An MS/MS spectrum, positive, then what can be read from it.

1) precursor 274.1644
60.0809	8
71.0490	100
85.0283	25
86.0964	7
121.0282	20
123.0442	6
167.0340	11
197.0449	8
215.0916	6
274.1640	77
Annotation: Assigned ions: 121.0282 C7H5O2+, 85.0283 C4H5O2+, 71.0490 C4H7O+, 60.0809 C3H10N+. Ion formula C13H24NO5+; adduct and structure open. Class: Fatty Acyls. Eluted at 2.0 min.

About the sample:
Source: Mus musculus
Instrument: Q Exactive
Run details: extract: 70% methanol; material: ileum
Dataset: BAAT knockout mouse metabolome
Tags: Mouse, bile acid, BAAT
